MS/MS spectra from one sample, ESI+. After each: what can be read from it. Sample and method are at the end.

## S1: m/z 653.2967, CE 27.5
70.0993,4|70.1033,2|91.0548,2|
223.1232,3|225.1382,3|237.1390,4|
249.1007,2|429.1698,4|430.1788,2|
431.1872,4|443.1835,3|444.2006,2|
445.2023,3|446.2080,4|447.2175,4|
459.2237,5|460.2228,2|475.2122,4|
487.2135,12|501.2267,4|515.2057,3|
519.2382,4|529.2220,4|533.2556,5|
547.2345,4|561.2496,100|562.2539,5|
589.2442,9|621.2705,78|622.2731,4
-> Ion C37H41N4O7+, likely [M+H]+ of C37H40N4O7; structure open. Likely class: Tetrapyrroles and derivatives. Confidence 0.97.
Peaks: 237.1390 C16H17N2+ | 459.2237 C23H31N4O6+ loss of C14H10O | 501.2267 C31H33O6+ loss of C6H8N4O | 529.2220 C32H33O7+ loss of C5H8N4 | 547.2345 C33H31N4O4+ loss of C4H10O3 | 561.2496 C34H33N4O4+ loss of C3H8O3 | 589.2442 C35H33N4O5+ loss of C2H8O2 | 621.2705 C36H37N4O6+ loss of CH4O
Chance of each structure for C37H40N4O7 [M+H]+: 14% C=Cc1c2[nH]c(c1C)C=C1N=C(C(=C(O)C(=O)OC)C3=NC(=CC4=NC(=C2)C(C)=C4CC)C(C)=C3C(=O)OC)C(CCC(=O)OC)C1C | 8% C=Cc1c(C)c2cc3nc(c4c5nc(cc6[nH]c(cc1[nH]2)c(C)c6CC)C(C)=C5C(=O)OC4(OC)C(=O)OC)C(CCC(=O)OC)C3C | 78% none of these

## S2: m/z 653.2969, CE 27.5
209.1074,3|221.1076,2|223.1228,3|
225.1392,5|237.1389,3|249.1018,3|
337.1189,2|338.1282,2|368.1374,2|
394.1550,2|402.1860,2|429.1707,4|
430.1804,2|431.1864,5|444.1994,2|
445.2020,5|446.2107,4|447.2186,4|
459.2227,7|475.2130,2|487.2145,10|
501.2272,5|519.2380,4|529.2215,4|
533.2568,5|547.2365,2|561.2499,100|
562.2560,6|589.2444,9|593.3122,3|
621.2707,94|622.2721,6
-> Ion C37H41N4O7+, likely [M+H]+ of C37H40N4O7; structure open. Likely class: Tetrapyrroles and derivatives. Confidence 0.97.
Peaks: 225.1392 C15H17N2+ | 447.2186 C29H27N4O+ | 501.2272 C31H33O6+ loss of C6H8N4O | 561.2499 C34H33N4O4+ loss of C3H8O3 | 589.2444 C35H33N4O5+ loss of C2H8O2 | 621.2707 C36H37N4O6+ loss of CH4O
Chance of each structure for C37H40N4O7 [M+H]+: 14% C=Cc1c2[nH]c(c1C)C=C1N=C(C(=C(O)C(=O)OC)C3=NC(=CC4=NC(=C2)C(C)=C4CC)C(C)=C3C(=O)OC)C(CCC(=O)OC)C1C | 8% C=Cc1c(C)c2cc3nc(c4c5nc(cc6[nH]c(cc1[nH]2)c(C)c6CC)C(C)=C5C(=O)OC4(OC)C(=O)OC)C(CCC(=O)OC)C3C | 78% none of these

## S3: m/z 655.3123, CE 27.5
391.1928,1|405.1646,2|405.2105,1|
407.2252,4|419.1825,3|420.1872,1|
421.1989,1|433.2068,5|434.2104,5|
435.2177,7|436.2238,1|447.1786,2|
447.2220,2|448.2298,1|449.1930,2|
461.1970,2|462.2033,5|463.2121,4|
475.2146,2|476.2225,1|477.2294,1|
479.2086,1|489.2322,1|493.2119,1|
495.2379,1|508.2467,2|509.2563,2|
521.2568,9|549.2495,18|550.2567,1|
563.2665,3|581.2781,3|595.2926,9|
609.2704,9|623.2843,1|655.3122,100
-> Ion C37H43N4O7+, likely [M+H]+ of C37H42N4O7; structure open. Likely class: Tetrapyrroles and derivatives. Confidence 0.93.
Peaks: 391.1928 C26H23N4+ | 407.2252 C29H29NO+• | 419.1825 C21H27N2O7+ | 462.2033 C26H28N3O5+ loss of C11H15NO2 | 476.2225 C32H30NO3+ loss of C5H13N3O4 | 477.2294 C30H29N4O2+ loss of C7H14O5 | 479.2086 C29H27N4O3+ loss of C8H16O4 | 489.2322 C36H29N2+ loss of CH14N2O7 | 493.2119 C31H29N2O4+ loss of C6H14N2O3 | 495.2379 C29H35O7+ loss of C8H8N4 | 549.2495 C33H33N4O4+ loss of C4H10O3 | 550.2567 C30H36N3O7+ loss of C7H7N | 563.2665 C34H35N4O4+ loss of C3H8O3 | 595.2926 C35H39N4O5+ loss of C2H4O2 | 609.2704 C35H37N4O6+ loss of C2H6O | 655.3122 C37H43N4O7+ (precursor)

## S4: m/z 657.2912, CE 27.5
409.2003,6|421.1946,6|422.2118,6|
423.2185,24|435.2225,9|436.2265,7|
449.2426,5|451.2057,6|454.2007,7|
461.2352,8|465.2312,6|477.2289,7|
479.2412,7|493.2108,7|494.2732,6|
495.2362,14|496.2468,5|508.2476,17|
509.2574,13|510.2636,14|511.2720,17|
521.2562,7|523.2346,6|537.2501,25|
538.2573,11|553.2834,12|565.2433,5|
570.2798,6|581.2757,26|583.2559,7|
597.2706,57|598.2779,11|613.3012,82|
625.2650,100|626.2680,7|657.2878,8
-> Ion C36H41N4O8+, likely [M+H]+ of C36H40N4O8; structure open. Likely class: Tetrapyrroles and derivatives. Confidence 0.91.
Peaks: 421.1946 C33H25+ | 422.2118 C29H28NO2+ | 423.2185 C27H27N4O+ | 451.2057 C34H27O+ | 477.2289 C30H29N4O2+ loss of C6H12O6 | 495.2362 C27H33N3O6+• | 509.2574 C33H35NO4+• | 510.2636 C33H36NO4+ loss of C3H5N3O4 | 521.2562 C32H33N4O3+ loss of C4H8O5 | 553.2834 C35H39NO5+• | 581.2757 C34H37N4O5+ loss of C2H4O3 | 583.2559 C33H35N4O6+ loss of C3H6O2 | 597.2706 C34H37N4O6+ loss of C2H4O2 | 598.2779 C34H38N4O6+• | 613.3012 C35H41N4O6+ loss of CO2 | 625.2650 C35H37N4O7+ loss of CH4O | 657.2878 C36H41N4O8+ (precursor)

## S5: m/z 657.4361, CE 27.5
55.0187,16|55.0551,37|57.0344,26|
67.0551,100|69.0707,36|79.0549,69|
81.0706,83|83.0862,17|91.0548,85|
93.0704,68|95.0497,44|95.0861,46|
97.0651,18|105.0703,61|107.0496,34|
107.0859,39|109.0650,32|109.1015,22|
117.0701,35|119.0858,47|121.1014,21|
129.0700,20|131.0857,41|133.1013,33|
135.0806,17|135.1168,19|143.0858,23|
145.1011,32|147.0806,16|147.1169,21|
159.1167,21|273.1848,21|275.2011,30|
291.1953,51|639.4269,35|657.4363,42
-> Ion formula C39H61O8+; adduct and structure open. Confidence 0.93.
Peaks: 55.0187 C3H3O+ | 55.0551 C4H7+ | 57.0344 C3H5O+ | 67.0551 C5H7+ | 69.0707 C5H9+ | 79.0549 C6H7+ | 81.0706 C6H9+ | 83.0862 C6H11+ | 91.0548 C7H7+ | 93.0704 C7H9+ | 95.0497 C6H7O+ | 95.0861 C7H11+ | 97.0651 C6H9O+ | 105.0703 C8H9+ | 107.0496 C7H7O+ | 107.0859 C8H11+ | 109.0650 C7H9O+ | 109.1015 C8H13+ | 117.0701 C9H9+ | 119.0858 C9H11+ | 121.1014 C9H13+ | 129.0700 C10H9+ | 131.0857 C10H11+ | 133.1013 C10H13+ | 135.0806 C9H11O+ | 135.1168 C10H15+ | 143.0858 C11H11+ | 145.1011 C11H13+ | 147.0806 C10H11O+ | 147.1169 C11H15+ | 159.1167 C12H15+ | 273.1848 C18H25O2+ | 275.2011 C18H27O2+ | 291.1953 C18H27O3+ | 639.4269 C39H59O7+ loss of H2O | 657.4363 C39H61O8+ (precursor)

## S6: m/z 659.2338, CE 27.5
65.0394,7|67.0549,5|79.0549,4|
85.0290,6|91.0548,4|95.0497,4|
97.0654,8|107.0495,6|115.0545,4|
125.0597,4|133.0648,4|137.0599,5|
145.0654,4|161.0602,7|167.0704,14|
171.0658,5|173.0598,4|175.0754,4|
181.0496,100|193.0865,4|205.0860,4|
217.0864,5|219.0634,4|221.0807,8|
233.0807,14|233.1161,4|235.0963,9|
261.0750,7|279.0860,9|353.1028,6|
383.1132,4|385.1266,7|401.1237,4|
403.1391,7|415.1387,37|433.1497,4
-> Ion C33H39O14+, likely [M+H]+ of C33H38O14; structure open. Likely class: Furanoid lignans. Confidence 0.94.
Peaks: 65.0394 C5H5+ | 67.0549 C5H7+ | 79.0549 C6H7+ | 85.0290 C4H5O2+ | 97.0654 C6H9O+ | 107.0495 C7H7O+ | 115.0545 C9H7+ | 137.0599 C8H9O2+ | 161.0602 C10H9O2+ | 167.0704 C9H11O3+ | 171.0658 C8H11O4+ | 175.0754 C11H11O2+ | 181.0496 C9H9O4+ | 217.0864 C13H13O3+ | 221.0807 C12H13O4+ | 233.0807 C13H13O4+ | 235.0963 C13H15O4+ | 279.0860 C14H15O6+ | 353.1028 C20H17O6+ | 403.1391 C21H23O8+ | 415.1387 C22H23O8+

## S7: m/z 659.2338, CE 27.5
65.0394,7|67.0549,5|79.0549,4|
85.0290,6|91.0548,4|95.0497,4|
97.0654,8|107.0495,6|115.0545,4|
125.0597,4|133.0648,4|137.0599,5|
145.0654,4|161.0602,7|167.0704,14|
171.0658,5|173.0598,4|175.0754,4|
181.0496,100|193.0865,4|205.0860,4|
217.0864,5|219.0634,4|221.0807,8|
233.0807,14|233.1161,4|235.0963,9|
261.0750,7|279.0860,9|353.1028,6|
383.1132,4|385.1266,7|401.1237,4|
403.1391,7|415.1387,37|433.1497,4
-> Ion C33H39O14+, likely [M+H]+ of C33H38O14; structure open. Likely class: Furanoid lignans. Confidence 0.94.
Peaks: 65.0394 C5H5+ | 67.0549 C5H7+ | 79.0549 C6H7+ | 85.0290 C4H5O2+ | 97.0654 C6H9O+ | 107.0495 C7H7O+ | 115.0545 C9H7+ | 137.0599 C8H9O2+ | 161.0602 C10H9O2+ | 167.0704 C9H11O3+ | 171.0658 C8H11O4+ | 175.0754 C11H11O2+ | 181.0496 C9H9O4+ | 217.0864 C13H13O3+ | 221.0807 C12H13O4+ | 233.0807 C13H13O4+ | 235.0963 C13H15O4+ | 279.0860 C14H15O6+ | 353.1028 C20H17O6+ | 403.1391 C21H23O8+ | 415.1387 C22H23O8+

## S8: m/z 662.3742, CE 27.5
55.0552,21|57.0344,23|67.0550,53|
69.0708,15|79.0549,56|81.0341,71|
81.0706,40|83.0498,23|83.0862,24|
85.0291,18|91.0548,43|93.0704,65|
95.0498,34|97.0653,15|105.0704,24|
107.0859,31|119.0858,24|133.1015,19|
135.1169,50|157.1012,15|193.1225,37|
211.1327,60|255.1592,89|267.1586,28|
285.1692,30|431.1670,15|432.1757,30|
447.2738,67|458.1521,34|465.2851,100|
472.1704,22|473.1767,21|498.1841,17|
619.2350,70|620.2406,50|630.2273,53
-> Ion C32H56NO13+, likely [M+NH4]+ of C32H52O13; structure open. Confidence 0.90.
Peaks: 55.0552 C4H7+ | 57.0344 C3H5O+ | 67.0550 C5H7+ | 69.0708 C5H9+ | 79.0549 C6H7+ | 81.0341 C5H5O+ | 81.0706 C6H9+ | 83.0498 C5H7O+ | 83.0862 C6H11+ | 85.0291 C4H5O2+ | 91.0548 C7H7+ | 93.0704 C7H9+ | 95.0498 C6H7O+ | 97.0653 C6H9O+ | 105.0704 C8H9+ | 107.0859 C8H11+ | 119.0858 C9H11+ | 133.1015 C10H13+ | 135.1169 C10H15+ | 157.1012 C12H13+ | 193.1225 C12H17O2+ | 211.1327 C12H19O3+ | 255.1592 C14H23O4+ | 267.1586 C15H23O4+ | 285.1692 C15H25O5+ | 465.2851 C26H41O7+ loss of C6H15NO6

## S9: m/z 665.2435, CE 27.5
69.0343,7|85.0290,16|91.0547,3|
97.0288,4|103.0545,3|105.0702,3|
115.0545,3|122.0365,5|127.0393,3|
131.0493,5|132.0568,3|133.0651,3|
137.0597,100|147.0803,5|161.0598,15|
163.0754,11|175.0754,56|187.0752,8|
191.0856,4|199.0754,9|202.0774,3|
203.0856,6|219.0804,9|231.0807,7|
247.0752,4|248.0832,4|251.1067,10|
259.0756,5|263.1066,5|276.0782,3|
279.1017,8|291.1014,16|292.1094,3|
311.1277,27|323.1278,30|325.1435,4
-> Ion formula C32H41O15+; adduct and structure open. Confidence 1.00.
Peaks: 69.0343 C4H5O+ | 85.0290 C4H5O2+ | 97.0288 C5H5O2+ | 131.0493 C9H7O+ | 137.0597 C8H9O2+ | 147.0803 C10H11O+ | 161.0598 C10H9O2+ | 163.0754 C10H11O2+ | 175.0754 C11H11O2+ | 187.0752 C12H11O2+ | 191.0856 C15H11+ | 199.0754 C13H11O2+ | 203.0856 C16H11+ | 219.0804 C16H11O+ | 231.0807 C17H11O+ | 247.0752 C17H11O2+ | 251.1067 C17H15O2+ | 259.0756 C18H11O2+ | 263.1066 C18H15O2+ | 279.1017 C18H15O3+ | 291.1014 C19H15O3+ | 311.1277 C19H19O4+ | 323.1278 C20H19O4+ | 325.1435 C20H21O4+

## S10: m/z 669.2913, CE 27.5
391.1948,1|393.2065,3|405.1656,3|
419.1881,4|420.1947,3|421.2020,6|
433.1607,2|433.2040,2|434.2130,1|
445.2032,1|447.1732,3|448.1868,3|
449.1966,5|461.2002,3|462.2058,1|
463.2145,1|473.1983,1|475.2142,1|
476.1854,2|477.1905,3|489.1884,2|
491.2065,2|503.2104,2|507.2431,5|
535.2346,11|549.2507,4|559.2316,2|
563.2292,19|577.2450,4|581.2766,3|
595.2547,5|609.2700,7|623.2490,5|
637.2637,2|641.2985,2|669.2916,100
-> Ion C37H41N4O8+, likely [M+H]+ of C37H40N4O8; structure open. Likely class: Tetrapyrroles and derivatives. Confidence 0.96.
Peaks: 393.2065 C25H29O4+ | 405.1656 C20H25N2O7+ | 419.1881 C27H23N4O+ | 433.1607 C21H25N2O8+ | 434.2130 C30H28NO2+ | 445.2032 C29H25N4O+ | 448.1868 C25H26N3O5+ | 461.2002 C31H27NO3+• | 473.1983 C30H25N4O2+ loss of C7H16O6 | 475.2142 C30H27N4O2+ loss of C7H14O6 | 476.1854 C31H26NO4+ loss of C6H15N3O4 | 477.1905 C28H29O7+ loss of C9H12N4O | 491.2065 C29H31O7+ loss of C8H10N4O | 503.2104 C33H29NO4+• | 507.2431 C36H31N2O+ loss of CH10N2O7 | 549.2507 C33H33N4O4+ loss of C4H8O4 | 563.2292 C33H31N4O5+ loss of C4H10O3 | 577.2450 C34H33N4O5+ loss of C3H8O3 | 581.2766 C34H37N4O5+ loss of C3H4O3 | 595.2547 C34H35N4O6+ loss of C3H6O2 | 609.2700 C35H37N4O6+ loss of C2H4O2 | 623.2490 C35H35N4O7+ loss of C2H6O | 641.2985 C36H41N4O7+ loss of CO | 669.2916 C37H41N4O8+ (precursor)

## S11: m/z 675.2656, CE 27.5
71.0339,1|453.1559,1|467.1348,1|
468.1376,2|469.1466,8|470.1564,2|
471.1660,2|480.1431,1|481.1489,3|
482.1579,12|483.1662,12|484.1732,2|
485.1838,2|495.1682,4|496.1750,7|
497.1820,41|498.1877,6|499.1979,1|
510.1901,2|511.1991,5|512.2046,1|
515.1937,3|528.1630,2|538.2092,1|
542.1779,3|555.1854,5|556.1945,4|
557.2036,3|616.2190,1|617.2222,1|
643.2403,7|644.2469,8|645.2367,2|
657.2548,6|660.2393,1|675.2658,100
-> Best formula C33H40F2N4O7S as [M+H]+; not identified further.
Peaks: 468.1376 C24H20F2N3O5+ | 469.1466 C26H23F2O6+ | 470.1564 C21H26F2N3O5S+ | 542.1779 C24H30F2N3O7S+ loss of C9H11N | 643.2403 C32H37F2N4O6S+ loss of CH4O | 644.2469 C32H38F2N4O6S+• | 657.2548 C33H39F2N4O6S+ loss of H2O | 675.2658 C33H41F2N4O7S+ (precursor)

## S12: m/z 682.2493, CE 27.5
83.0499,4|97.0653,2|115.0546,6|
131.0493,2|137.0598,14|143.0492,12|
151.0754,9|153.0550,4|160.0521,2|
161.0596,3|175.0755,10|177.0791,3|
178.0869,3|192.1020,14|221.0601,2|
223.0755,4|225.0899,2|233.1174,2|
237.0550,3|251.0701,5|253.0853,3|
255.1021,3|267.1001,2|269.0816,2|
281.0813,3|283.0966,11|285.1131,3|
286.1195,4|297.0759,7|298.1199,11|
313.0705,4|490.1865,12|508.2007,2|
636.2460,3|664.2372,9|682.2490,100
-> Tentative composition C35H40NO13+. Confidence 0.59.
Peaks: 83.0499 C5H7O+ | 97.0653 C6H9O+ | 115.0546 C9H7+ | 131.0493 C9H7O+ | 137.0598 C8H9O2+ | 143.0492 C10H7O+ | 151.0754 C9H11O2+ | 153.0550 C8H9O3+ | 160.0521 C10H8O2+• | 161.0596 C10H9O2+ | 175.0755 C11H11O2+ | 178.0869 C10H12NO2+ | 192.1020 C11H14NO2+ | 221.0601 C15H9O2+ | 223.0755 C15H11O2+ | 233.1174 C14H17O3+ | 237.0550 C15H9O3+ | 251.0701 C16H11O3+ | 253.0853 C16H13O3+ | 255.1021 C16H15O3+ | 269.0816 C16H13O4+ | 281.0813 C17H13O4+ | 283.0966 C17H15O4+ | 285.1131 C17H17O4+ | 286.1195 C17H18O4+• | 297.0759 C17H13O5+ | 298.1199 C18H18O4+• | 313.0705 C17H13O6+ | 490.1865 C28H28NO7+ loss of C7H12O6 | 636.2460 C34H38NO11+ loss of CH2O2 | 682.2490 C35H40NO13+ (precursor)

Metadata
Source given for the study: Liriodendron chinense
Acquired on: Q Exactive
Study: Reference metabolome of Liriodendron chinense, several tissues, redundant spectra removed
